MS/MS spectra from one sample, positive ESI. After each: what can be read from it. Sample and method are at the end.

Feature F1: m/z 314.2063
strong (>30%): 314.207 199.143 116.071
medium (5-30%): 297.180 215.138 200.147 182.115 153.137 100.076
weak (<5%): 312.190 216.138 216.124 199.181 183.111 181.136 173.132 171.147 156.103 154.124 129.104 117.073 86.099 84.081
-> Likely formula C15H27N3O4 ([M+H]+, ion C15H28N3O4+). Class: Carboxylic acids and derivatives. Observed at 2.1 min.
Assigned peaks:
- 100.076 C5H10NO+
- 116.071 C5H10NO2+
- 153.137 C9H17N2+
- 173.132 C13H17+
- 199.143 C10H19N2O2+
- 215.138 C10H19N2O3+ loss of C5H9NO
- 297.180 C15H25N2O4+ loss of NH3
- 314.207 C15H28N3O4+ precursor

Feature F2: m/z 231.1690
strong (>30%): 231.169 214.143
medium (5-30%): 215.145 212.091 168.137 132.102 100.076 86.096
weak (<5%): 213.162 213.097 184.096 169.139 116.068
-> Likely formula C11H22N2O3 ([M+H]+, ion C11H23N2O3+). Class: Carboxylic acids and derivatives. Observed at 2.0 min.
Structure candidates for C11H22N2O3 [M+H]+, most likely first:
- 2-(5-aminopentanoylamino)-4-methylpentanoic acid, CC(C)CC(NC(=O)CCCCN)C(=O)O (0.36)
- 2-(5-aminopentanoylamino)-3-methylpentanoic acid, CCC(C)C(NC(=O)CCCCN)C(=O)O (in silico) (0.03)
- not listed (0.61)
Assigned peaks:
- 86.096 C5H12N+
- 100.076 C5H10NO+
- 132.102 C6H14NO2+ loss of C5H9NO
- 168.137 C10H18NO+ loss of CH5NO2
- 214.143 C11H20NO3+ loss of NH3
- 231.169 C11H23N2O3+ precursor

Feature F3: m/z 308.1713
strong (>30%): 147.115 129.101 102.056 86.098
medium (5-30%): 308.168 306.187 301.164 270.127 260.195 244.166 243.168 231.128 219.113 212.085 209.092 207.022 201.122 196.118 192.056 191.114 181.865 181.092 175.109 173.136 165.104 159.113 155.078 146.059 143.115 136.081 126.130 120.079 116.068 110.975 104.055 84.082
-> No confident match or formula. Observed at 2.0 min.

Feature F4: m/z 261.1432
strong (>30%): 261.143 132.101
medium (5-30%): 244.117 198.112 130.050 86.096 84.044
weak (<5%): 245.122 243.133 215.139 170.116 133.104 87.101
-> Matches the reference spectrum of gamma-Glutamylleucine. Formula C11H20N2O5, ion [M+H]+, structure CC(C)CC(NC(=O)CCC(N)C(=O)O)C(=O)O. Regioisomers cannot be ruled out by MS2. Class: Organic acids and derivatives / Carboxylic acids and derivatives. Observed at 1.9 min.
Assigned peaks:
- 84.044 C4H6NO+
- 86.096 C5H12N+
- 130.050 C5H8NO3+
- 132.101 C6H14NO2+
- 170.116 C9H16NO2+ loss of C2H5NO3
- 198.112 C10H16NO3+ loss of CH5NO2
- 243.133 C11H19N2O4+ loss of H2O
- 244.117 C11H18NO5+ loss of NH3
- 261.143 C11H21N2O5+ precursor

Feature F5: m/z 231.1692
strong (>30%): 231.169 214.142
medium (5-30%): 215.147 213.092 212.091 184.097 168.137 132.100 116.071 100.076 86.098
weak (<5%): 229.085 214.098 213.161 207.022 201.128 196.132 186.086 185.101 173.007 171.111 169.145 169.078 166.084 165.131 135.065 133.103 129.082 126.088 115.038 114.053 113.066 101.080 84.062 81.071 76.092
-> Likely formula C11H22N2O3 ([M+H]+, ion C11H23N2O3+). Class: Carboxylic acids and derivatives. Observed at 2.1 min.
Assigned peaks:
- 100.076 C5H10NO+
- 116.071 C5H10NO2+
- 132.100 C6H14NO2+ loss of C5H9NO
- 168.137 C10H18NO+ loss of CH5NO2
- 214.142 C11H20NO3+ loss of NH3
- 231.169 C11H23N2O3+ precursor

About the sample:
Organism: Mus musculus
Acquired on: maXis
Sample metadata: strain: C57Bl/6; health: NASH, obesity; extract: ethanol-water (9:1); genotype: wild type; time: 6 months; method: reverse phase C18, ESI positive, maXis Impact HD; material: feces; antibiotics: none; treatment: high-fat diet
Study: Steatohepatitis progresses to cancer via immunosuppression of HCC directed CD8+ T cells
